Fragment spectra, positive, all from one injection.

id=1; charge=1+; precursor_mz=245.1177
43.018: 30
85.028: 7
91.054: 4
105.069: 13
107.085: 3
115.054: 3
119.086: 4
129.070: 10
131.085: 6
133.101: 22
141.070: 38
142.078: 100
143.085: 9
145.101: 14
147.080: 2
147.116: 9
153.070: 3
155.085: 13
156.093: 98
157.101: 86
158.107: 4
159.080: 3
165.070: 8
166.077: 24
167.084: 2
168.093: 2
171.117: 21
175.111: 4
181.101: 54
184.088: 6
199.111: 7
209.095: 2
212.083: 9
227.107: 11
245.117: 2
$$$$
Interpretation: Level 3: related to the [M+H]+ ion of Pterosin A, Cc1cc2c(c(C)c1CCO)C(=O)C(C)(CO)C2, with -H4 (-4.0313 Da). (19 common, 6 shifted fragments) That gives C15H16O3 ([M+H]+). The link is tentative. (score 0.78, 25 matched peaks). RT 164 s.
Peak formulas, by exact mass: m/z 91.054 C7H7+ | m/z 105.069 C8H9+ | m/z 115.054 C9H7+ | m/z 119.086 C9H11+ | m/z 129.070 C10H9+ | m/z 131.085 C10H11+ | m/z 133.101 C10H13+ | m/z 141.070 C11H9+ | m/z 142.078 C11H10+• | m/z 143.085 C11H11+ | m/z 145.101 C11H13+ | m/z 153.070 C12H9+ (C3H8O3 lost) | m/z 155.085 C12H11+ (C3H6O3 lost) | m/z 156.093 C12H12+• | m/z 157.101 C12H13+ (C3H4O3 lost) | m/z 159.080 C11H11O+ (C4H6O2 lost) | m/z 165.070 C13H9+ (C2H8O3 lost) | m/z 166.077 C13H10+• | m/z 167.084 C13H11+ (C2H6O3 lost) | m/z 171.117 C13H15+ (C2H2O3 lost) | m/z 181.101 C14H13+ (CH2O2 + H2O lost) | m/z 199.111 C14H15O+ (CH2O2 lost) | m/z 209.095 C15H13O+ (2 H2O lost) | m/z 245.117 C15H17O3+ precursor

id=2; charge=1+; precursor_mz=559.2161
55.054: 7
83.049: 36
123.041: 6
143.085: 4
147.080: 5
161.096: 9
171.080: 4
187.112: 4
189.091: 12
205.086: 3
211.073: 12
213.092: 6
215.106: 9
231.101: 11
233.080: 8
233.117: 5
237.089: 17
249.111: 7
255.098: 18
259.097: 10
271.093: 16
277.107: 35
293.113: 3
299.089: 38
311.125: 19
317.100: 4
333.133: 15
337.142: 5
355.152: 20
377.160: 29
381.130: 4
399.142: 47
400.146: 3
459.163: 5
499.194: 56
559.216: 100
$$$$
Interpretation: C27H36NaO11+; most likely C27H36O11 as [M+Na]+. No structure assigned. Class: Carboxylic acids and derivatives. RT 142 s.
Peak formulas, by exact mass: m/z 55.054 C4H7+ | m/z 83.049 C5H7O+ | m/z 123.041 C5H8NaO2+ | m/z 143.085 C11H11+ | m/z 147.080 C10H11O+ | m/z 161.096 C11H13O+ | m/z 171.080 C12H11O+ | m/z 187.112 C13H15O+ | m/z 189.091 C12H13O2+ | m/z 205.086 C12H13O3+ | m/z 211.073 C12H12NaO2+ | m/z 213.092 C14H13O2+ | m/z 215.106 C14H15O2+ | m/z 231.101 C14H15O3+ | m/z 233.080 C13H13O4+ | m/z 233.117 C14H17O3+ | m/z 249.111 C14H17O4+ | m/z 255.098 C14H16NaO3+ | m/z 259.097 C15H15O4+ | m/z 271.093 C14H16NaO4+ | m/z 277.107 C15H17O5+ | m/z 293.113 C17H18NaO3+ | m/z 333.133 C18H21O6+ | m/z 377.160 C20H25O7+ | m/z 381.130 C20H22NaO6+ | m/z 559.216 C27H36NaO11+ precursor

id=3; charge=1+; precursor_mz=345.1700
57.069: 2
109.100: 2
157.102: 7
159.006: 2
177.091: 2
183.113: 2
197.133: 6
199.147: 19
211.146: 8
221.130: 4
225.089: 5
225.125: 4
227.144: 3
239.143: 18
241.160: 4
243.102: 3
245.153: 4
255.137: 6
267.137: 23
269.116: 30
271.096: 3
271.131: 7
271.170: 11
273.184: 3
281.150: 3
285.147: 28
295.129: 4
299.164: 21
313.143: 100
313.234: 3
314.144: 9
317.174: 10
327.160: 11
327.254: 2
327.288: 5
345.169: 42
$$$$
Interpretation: Best ion formula, uncertain: C20H25O5+. RT 154 s.
Peak formulas, by exact mass: m/z 157.102 C12H13+ | m/z 197.133 C15H17+ | m/z 199.147 C15H19+ | m/z 211.146 C16H19+ | m/z 225.089 C15H13O2+ | m/z 239.143 C17H19O+ | m/z 255.137 C17H19O2+ (C3H6O3 lost) | m/z 267.137 C18H19O2+ (C2H6O3 lost) | m/z 269.116 C17H17O3+ (C3H8O2 lost) | m/z 271.131 C17H19O3+ (C3H6O2 lost) | m/z 271.170 C18H23O2+ (C2H2O3 lost) | m/z 285.147 C18H21O3+ (C2H4O2 lost) | m/z 299.164 C19H23O3+ (CH2O2 lost) | m/z 313.143 C19H21O4+ (CH4O lost) | m/z 317.174 C19H25O4+ (CO lost) | m/z 327.160 C20H23O4+ (H2O lost) | m/z 345.169 C20H25O5+ precursor

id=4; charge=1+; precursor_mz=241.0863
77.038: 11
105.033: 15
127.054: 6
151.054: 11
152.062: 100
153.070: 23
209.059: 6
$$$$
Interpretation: Neutral formula C15H12O3 ([M+H]+); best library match Methyl 2-benzoylbenzoate, SMILES COC(=O)c1ccccc1C(=O)c1ccccc1. A positional isomer or stereoisomer could give the same spectrum. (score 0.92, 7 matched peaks). RT 133 s.
Peak formulas, by exact mass: m/z 77.038 C6H5+ phenyl | m/z 105.033 C7H5O+ benzoyl | m/z 127.054 C10H7+ | m/z 151.054 C12H7+ (C3H6O3 lost) | m/z 152.062 C12H8+• | m/z 153.070 C12H9+ (C3H4O3 lost) | m/z 209.059 C14H9O2+ (CH4O lost)

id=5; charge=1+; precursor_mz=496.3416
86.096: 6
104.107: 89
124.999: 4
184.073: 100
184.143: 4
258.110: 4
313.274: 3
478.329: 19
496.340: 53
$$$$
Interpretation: Fragments are those of a lysophosphatidylcholine. Mass fits LPC 16:0, C24H50NO7P, as [M+H]+. RT 145 s.
Peak formulas, by exact mass: m/z 86.096 C5H12N+ | m/z 104.107 C5H14NO+ | m/z 124.999 C2H6O4P+ | m/z 184.073 C5H15NO4P+ | m/z 478.329 C24H49NO6P+ (H2O lost) | m/z 496.340 C24H51NO7P+ precursor

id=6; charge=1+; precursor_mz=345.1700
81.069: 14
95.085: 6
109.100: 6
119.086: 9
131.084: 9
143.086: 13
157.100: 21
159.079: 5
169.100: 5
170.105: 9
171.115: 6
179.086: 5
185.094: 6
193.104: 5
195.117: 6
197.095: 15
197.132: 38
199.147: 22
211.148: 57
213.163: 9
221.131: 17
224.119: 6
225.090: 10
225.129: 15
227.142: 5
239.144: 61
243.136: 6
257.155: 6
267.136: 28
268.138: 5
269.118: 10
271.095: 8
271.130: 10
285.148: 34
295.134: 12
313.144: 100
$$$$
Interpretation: C20H25O5+; most likely C20H24O5 as [M+H]+. No structure assigned. RT 154 s.
Peak formulas, by exact mass: m/z 81.069 C6H9+ | m/z 95.085 C7H11+ | m/z 109.100 C8H13+ | m/z 119.086 C9H11+ | m/z 131.084 C10H11+ | m/z 143.086 C11H11+ | m/z 157.100 C12H13+ | m/z 159.079 C11H11O+ | m/z 169.100 C13H13+ | m/z 179.086 C14H11+ | m/z 185.094 C13H13O+ | m/z 195.117 C15H15+ | m/z 197.095 C14H13O+ | m/z 197.132 C15H17+ | m/z 199.147 C15H19+ | m/z 211.148 C16H19+ | m/z 213.163 C16H21+ | m/z 221.131 C17H17+ | m/z 225.090 C15H13O2+ | m/z 227.142 C16H19O+ | m/z 239.144 C17H19O+ | m/z 243.136 C16H19O2+ | m/z 257.155 C17H21O2+ (C3H4O3 lost) | m/z 267.136 C18H19O2+ (C2H6O3 lost) | m/z 269.118 C17H17O3+ (C3H8O2 lost) | m/z 271.095 C16H15O4+ (C4H10O lost) | m/z 271.130 C17H19O3+ (C3H6O2 lost) | m/z 285.148 C18H21O3+ (C2H4O2 lost) | m/z 295.134 C19H19O3+ (CH6O2 lost) | m/z 313.144 C19H21O4+ (CH4O lost)

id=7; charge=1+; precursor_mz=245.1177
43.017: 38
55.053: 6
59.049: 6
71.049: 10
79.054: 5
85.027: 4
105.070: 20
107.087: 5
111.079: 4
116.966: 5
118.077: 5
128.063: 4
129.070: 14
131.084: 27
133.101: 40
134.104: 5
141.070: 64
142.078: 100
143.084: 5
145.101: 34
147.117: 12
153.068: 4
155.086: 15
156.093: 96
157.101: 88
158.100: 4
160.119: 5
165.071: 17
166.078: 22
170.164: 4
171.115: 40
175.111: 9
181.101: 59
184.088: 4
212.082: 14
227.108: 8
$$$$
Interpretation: Ion formula C15H17O3+; adduct and structure open. RT 160 s.
Peak formulas, by exact mass: m/z 43.017 C2H3O+ | m/z 59.049 C3H7O+ | m/z 71.049 C4H7O+ | m/z 79.054 C6H7+ | m/z 105.070 C8H9+ | m/z 111.079 C7H11O+ | m/z 129.070 C10H9+ | m/z 131.084 C10H11+ | m/z 133.101 C10H13+ | m/z 141.070 C11H9+ | m/z 142.078 C11H10+• | m/z 143.084 C11H11+ | m/z 145.101 C11H13+ | m/z 147.117 C11H15+ (C4H2O3 lost) | m/z 155.086 C12H11+ (C3H6O3 lost) | m/z 156.093 C12H12+• | m/z 157.101 C12H13+ (C3H4O3 lost) | m/z 166.078 C13H10+• | m/z 171.115 C13H15+ (C2H2O3 lost) | m/z 175.111 C12H15O+ (C3H2O2 lost) | m/z 181.101 C14H13+ (CH2O2 + H2O lost) | m/z 212.082 C14H12O2+• | m/z 227.108 C15H15O2+ (H2O lost)

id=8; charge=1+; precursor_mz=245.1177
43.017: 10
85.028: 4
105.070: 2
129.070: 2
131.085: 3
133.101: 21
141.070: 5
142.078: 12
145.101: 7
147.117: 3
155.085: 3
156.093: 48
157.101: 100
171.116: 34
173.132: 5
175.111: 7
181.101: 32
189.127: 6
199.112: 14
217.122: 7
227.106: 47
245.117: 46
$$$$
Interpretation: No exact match. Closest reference: 3-hydroxy-3,5a,9-trimethyl-3a,4,5,9b-tetrahydrobenzo[g][1]benzofuran-2,8-dione, CC1=C2C3OC(=O)C(C)(O)C3CCC2(C)C=CC1=O ([M+H]+ 263.1278), shifted by -18.0106 (-H2O). 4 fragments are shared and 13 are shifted. Ion formula C15H17O3+. The formula is firmer than the structure. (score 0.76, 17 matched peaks). RT 164 s.
Peak formulas, by exact mass: m/z 105.070 C8H9+ | m/z 129.070 C10H9+ | m/z 131.085 C10H11+ | m/z 141.070 C11H9+ | m/z 142.078 C11H10+• | m/z 145.101 C11H13+ | m/z 147.117 C11H15+ (C4H2O3 lost) | m/z 155.085 C12H11+ (C3H6O3 lost) | m/z 156.093 C12H12+• | m/z 157.101 C12H13+ (C3H4O3 lost) | m/z 171.116 C13H15+ (C2H2O3 lost) | m/z 175.111 C12H15O+ (C3H2O2 lost) | m/z 181.101 C14H13+ (CH2O2 + H2O lost) | m/z 189.127 C13H17O+ (C2O2 lost) | m/z 199.112 C14H15O+ (CH2O2 lost) | m/z 217.122 C14H17O2+ (CO lost) | m/z 227.106 C15H15O2+ (H2O lost) | m/z 245.117 C15H17O3+ precursor

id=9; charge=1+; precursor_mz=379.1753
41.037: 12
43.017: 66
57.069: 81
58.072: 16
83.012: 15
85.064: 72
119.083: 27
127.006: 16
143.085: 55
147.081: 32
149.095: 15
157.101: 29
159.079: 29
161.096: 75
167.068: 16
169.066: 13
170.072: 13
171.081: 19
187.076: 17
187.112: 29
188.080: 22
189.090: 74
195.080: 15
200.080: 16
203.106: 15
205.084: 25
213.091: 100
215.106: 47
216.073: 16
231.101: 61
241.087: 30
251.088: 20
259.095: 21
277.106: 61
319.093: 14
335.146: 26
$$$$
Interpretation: C20H27O7+; most likely C20H26O7 as [M+H]+. No structure assigned. RT 148 s.
Peak formulas, by exact mass: m/z 43.017 C2H3O+ | m/z 57.069 C4H9+ | m/z 83.012 C4H3O2+ | m/z 85.064 C5H9O+ | m/z 143.085 C11H11+ | m/z 147.081 C10H11O+ | m/z 149.095 C10H13O+ | m/z 157.101 C12H13+ | m/z 161.096 C11H13O+ | m/z 170.072 C12H10O+• | m/z 171.081 C12H11O+ | m/z 187.076 C12H11O2+ | m/z 187.112 C13H15O+ | m/z 189.090 C12H13O2+ | m/z 195.080 C14H11O+ | m/z 203.106 C13H15O2+ | m/z 205.084 C12H13O3+ | m/z 213.091 C14H13O2+ | m/z 215.106 C14H15O2+ | m/z 231.101 C14H15O3+ | m/z 259.095 C15H15O4+ | m/z 277.106 C15H17O5+ | m/z 335.146 C18H23O6+ (C2H4O lost)

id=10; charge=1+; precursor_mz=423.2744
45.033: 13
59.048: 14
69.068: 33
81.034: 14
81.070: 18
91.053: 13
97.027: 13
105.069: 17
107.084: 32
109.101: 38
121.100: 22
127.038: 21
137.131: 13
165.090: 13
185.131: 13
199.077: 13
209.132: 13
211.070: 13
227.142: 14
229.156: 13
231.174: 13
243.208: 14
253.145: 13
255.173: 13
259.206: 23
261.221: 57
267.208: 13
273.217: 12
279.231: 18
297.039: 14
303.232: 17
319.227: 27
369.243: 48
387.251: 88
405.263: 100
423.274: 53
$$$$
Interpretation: Best ion formula, uncertain: C24H39O6+. RT 160 s.
Peak formulas, by exact mass: m/z 45.033 C2H5O+ | m/z 59.048 C3H7O+ | m/z 81.034 C5H5O+ | m/z 81.070 C6H9+ | m/z 91.053 C7H7+ | m/z 97.027 C5H5O2+ | m/z 105.069 C8H9+ | m/z 107.084 C8H11+ | m/z 109.101 C8H13+ | m/z 121.100 C9H13+ | m/z 127.038 C6H7O3+ | m/z 137.131 C10H17+ | m/z 165.090 C10H13O2+ | m/z 185.131 C14H17+ | m/z 209.132 C16H17+ | m/z 227.142 C16H19O+ | m/z 231.174 C16H23O+ | m/z 259.206 C18H27O+ | m/z 261.221 C18H29O+ | m/z 279.231 C18H31O2+ | m/z 303.232 C20H31O2+ | m/z 319.227 C20H31O3+ | m/z 369.243 C24H33O3+ (3 H2O lost) | m/z 387.251 C24H35O4+ (2 H2O lost) | m/z 405.263 C24H37O5+ (H2O lost) | m/z 423.274 C24H39O6+ precursor

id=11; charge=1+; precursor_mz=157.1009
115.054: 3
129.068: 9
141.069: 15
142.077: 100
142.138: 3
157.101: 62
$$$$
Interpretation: Ion formula C12H13+; adduct and structure open. RT 161 s.
Peak formulas, by exact mass: m/z 129.068 C10H9+ (C2H4 lost) | m/z 141.069 C11H9+ (CH4 lost) | m/z 142.077 C11H10+• | m/z 157.101 C12H13+ precursor

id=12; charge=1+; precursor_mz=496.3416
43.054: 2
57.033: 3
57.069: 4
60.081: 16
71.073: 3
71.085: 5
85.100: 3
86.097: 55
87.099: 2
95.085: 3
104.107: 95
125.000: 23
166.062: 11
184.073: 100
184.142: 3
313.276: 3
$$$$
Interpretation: Fragments are those of a lysophosphatidylcholine. Mass fits LPC 16:0, C24H50NO7P, as [M+H]+. RT 145 s.
Peak formulas, by exact mass: m/z 60.081 C3H10N+ | m/z 71.085 C5H11+ | m/z 86.097 C5H12N+ | m/z 104.107 C5H14NO+ | m/z 125.000 C2H6O4P+ | m/z 166.062 C5H13NO3P+ | m/z 184.073 C5H15NO4P+

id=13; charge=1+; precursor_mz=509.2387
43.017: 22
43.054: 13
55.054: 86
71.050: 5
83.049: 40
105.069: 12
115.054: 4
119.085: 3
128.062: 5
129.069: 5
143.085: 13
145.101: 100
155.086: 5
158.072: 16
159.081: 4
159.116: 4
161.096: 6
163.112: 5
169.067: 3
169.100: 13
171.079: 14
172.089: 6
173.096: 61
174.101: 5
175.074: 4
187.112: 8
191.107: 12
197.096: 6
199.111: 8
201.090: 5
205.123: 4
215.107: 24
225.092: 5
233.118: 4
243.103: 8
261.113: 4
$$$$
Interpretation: C26H36O10, [M+H]+: Nortrilobolide or an isomer (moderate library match). CC=C(C)C(=O)OC1CC2C(=C1C)C1OC(=O)C(C)(O)C1(O)C(OC(=O)CCC)CC2(C)OC(C)=O. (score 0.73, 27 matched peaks). RT 156 s.
Peak formulas, by exact mass: m/z 83.049 C5H7O+ | m/z 105.069 C8H9+ | m/z 129.069 C10H9+ | m/z 143.085 C11H11+ | m/z 145.101 C11H13+ | m/z 155.086 C12H11+ | m/z 158.072 C11H10O+• | m/z 159.081 C11H11O+ | m/z 159.116 C12H15+ | m/z 161.096 C11H13O+ | m/z 163.112 C11H15O+ | m/z 169.100 C13H13+ | m/z 171.079 C12H11O+ | m/z 173.096 C12H13O+ | m/z 187.112 C13H15O+ | m/z 191.107 C12H15O2+ | m/z 197.096 C14H13O+ | m/z 199.111 C14H15O+ | m/z 201.090 C13H13O2+ | m/z 215.107 C14H15O2+ | m/z 225.092 C15H13O2+ | m/z 233.118 C14H17O3+ | m/z 261.113 C15H17O4+

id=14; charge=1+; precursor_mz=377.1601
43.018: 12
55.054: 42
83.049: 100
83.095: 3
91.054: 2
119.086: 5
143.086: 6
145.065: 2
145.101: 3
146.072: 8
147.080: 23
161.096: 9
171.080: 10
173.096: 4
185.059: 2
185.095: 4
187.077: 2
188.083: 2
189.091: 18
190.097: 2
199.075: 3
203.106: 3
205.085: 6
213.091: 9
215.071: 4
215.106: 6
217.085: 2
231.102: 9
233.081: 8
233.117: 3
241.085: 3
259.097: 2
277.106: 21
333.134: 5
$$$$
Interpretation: Ion formula C20H25O7+; adduct and structure open. RT 142 s.
Peak formulas, by exact mass: m/z 43.018 C2H3O+ | m/z 55.054 C4H7+ | m/z 83.049 C5H7O+ | m/z 119.086 C9H11+ | m/z 143.086 C11H11+ | m/z 147.080 C10H11O+ | m/z 161.096 C11H13O+ | m/z 171.080 C12H11O+ | m/z 185.095 C13H13O+ | m/z 189.091 C12H13O2+ | m/z 205.085 C12H13O3+ | m/z 213.091 C14H13O2+ | m/z 215.106 C14H15O2+ | m/z 231.102 C14H15O3+ | m/z 233.081 C13H13O4+ | m/z 277.106 C15H17O5+ | m/z 333.134 C18H21O6+ (C2H4O lost)

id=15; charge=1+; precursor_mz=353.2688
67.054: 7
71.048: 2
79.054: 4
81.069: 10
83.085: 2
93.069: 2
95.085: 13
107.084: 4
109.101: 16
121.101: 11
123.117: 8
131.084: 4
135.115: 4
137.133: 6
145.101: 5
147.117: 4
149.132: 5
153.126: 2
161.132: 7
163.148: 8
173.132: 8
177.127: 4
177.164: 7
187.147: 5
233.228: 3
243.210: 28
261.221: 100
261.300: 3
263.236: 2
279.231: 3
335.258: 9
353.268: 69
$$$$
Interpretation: Ion formula C21H37O4+; adduct and structure open. Class: Fatty Acyls. RT 144 s.
Peak formulas, by exact mass: m/z 67.054 C5H7+ | m/z 81.069 C6H9+ | m/z 95.085 C7H11+ | m/z 109.101 C8H13+ | m/z 121.101 C9H13+ | m/z 123.117 C9H15+ | m/z 131.084 C10H11+ | m/z 137.133 C10H17+ | m/z 145.101 C11H13+ | m/z 147.117 C11H15+ | m/z 149.132 C11H17+ | m/z 161.132 C12H17+ | m/z 163.148 C12H19+ | m/z 173.132 C13H17+ | m/z 177.164 C13H21+ | m/z 187.147 C14H19+ | m/z 243.210 C18H27+ | m/z 261.221 C18H29O+ (C3H8O3 lost) | m/z 335.258 C21H35O3+ (H2O lost) | m/z 353.268 C21H37O4+ precursor

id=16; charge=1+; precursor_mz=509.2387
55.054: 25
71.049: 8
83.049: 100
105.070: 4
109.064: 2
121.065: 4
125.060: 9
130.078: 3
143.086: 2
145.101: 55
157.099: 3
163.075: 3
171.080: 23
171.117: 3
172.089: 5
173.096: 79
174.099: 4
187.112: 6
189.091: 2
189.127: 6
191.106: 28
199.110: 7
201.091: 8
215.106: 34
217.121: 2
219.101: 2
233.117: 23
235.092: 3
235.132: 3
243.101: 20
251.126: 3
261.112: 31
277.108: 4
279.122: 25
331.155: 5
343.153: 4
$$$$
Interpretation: Level 3: C26H36O10 | [M+H]+ | Nortrilobolide or isomer | CC=C(C)C(=O)OC1CC2C(=C1C)C1OC(=O)C(C)(O)C1(O)C(OC(=O)CCC)CC2(C)OC(C)=O. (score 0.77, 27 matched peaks). RT 156 s.
Peak formulas, by exact mass: m/z 83.049 C5H7O+ | m/z 105.070 C8H9+ | m/z 125.060 C7H9O2+ | m/z 143.086 C11H11+ | m/z 145.101 C11H13+ | m/z 171.080 C12H11O+ | m/z 171.117 C13H15+ | m/z 173.096 C12H13O+ | m/z 187.112 C13H15O+ | m/z 189.091 C12H13O2+ | m/z 191.106 C12H15O2+ | m/z 199.110 C14H15O+ | m/z 201.091 C13H13O2+ | m/z 215.106 C14H15O2+ | m/z 217.121 C14H17O2+ | m/z 233.117 C14H17O3+ | m/z 235.132 C14H19O3+ | m/z 243.101 C15H15O3+ | m/z 251.126 C14H19O4+ | m/z 261.112 C15H17O4+ | m/z 279.122 C15H19O5+ | m/z 343.153 C20H23O5+

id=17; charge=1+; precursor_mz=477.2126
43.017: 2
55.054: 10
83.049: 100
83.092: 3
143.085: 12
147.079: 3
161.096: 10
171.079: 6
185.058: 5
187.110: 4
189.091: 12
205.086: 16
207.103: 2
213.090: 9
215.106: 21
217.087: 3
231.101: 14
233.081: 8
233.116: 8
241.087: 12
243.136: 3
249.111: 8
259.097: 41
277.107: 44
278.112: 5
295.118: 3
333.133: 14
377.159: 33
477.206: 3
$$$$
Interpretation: C25H33O9+; most likely C25H32O9 as [M+H]+. No structure assigned. RT 143 s.
Peak formulas, by exact mass: m/z 55.054 C4H7+ | m/z 83.049 C5H7O+ | m/z 143.085 C11H11+ | m/z 161.096 C11H13O+ | m/z 171.079 C12H11O+ | m/z 187.110 C13H15O+ | m/z 189.091 C12H13O2+ | m/z 205.086 C12H13O3+ | m/z 213.090 C14H13O2+ | m/z 215.106 C14H15O2+ | m/z 231.101 C14H15O3+ | m/z 233.081 C13H13O4+ | m/z 233.116 C14H17O3+ | m/z 241.087 C15H13O3+ | m/z 249.111 C14H17O4+ | m/z 259.097 C15H15O4+ | m/z 277.107 C15H17O5+ | m/z 333.133 C18H21O6+ | m/z 377.159 C20H25O7+ | m/z 477.206 C25H33O9+ precursor

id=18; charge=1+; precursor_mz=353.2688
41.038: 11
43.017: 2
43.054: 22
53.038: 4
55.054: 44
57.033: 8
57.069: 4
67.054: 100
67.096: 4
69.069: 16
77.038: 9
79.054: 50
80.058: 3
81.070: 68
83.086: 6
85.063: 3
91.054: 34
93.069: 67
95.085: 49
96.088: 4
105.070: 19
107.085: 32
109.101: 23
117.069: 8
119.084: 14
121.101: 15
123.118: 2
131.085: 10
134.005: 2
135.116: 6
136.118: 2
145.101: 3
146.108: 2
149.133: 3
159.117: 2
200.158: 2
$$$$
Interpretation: Ion formula C21H37O4+; adduct and structure open. RT 145 s.
Peak formulas, by exact mass: m/z 41.038 C3H5+ | m/z 43.054 C3H7+ | m/z 55.054 C4H7+ | m/z 57.033 C3H5O+ | m/z 57.069 C4H9+ | m/z 67.054 C5H7+ | m/z 69.069 C5H9+ | m/z 77.038 C6H5+ | m/z 79.054 C6H7+ | m/z 81.070 C6H9+ | m/z 83.086 C6H11+ | m/z 91.054 C7H7+ | m/z 93.069 C7H9+ | m/z 95.085 C7H11+ | m/z 105.070 C8H9+ | m/z 107.085 C8H11+ | m/z 109.101 C8H13+ | m/z 117.069 C9H9+ | m/z 119.084 C9H11+ | m/z 121.101 C9H13+ | m/z 131.085 C10H11+ | m/z 135.116 C10H15+

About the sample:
Source: Thapsia garganica
Preparation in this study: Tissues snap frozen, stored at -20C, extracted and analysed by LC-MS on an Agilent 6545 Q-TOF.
Study: Thapsia Chemical Defense
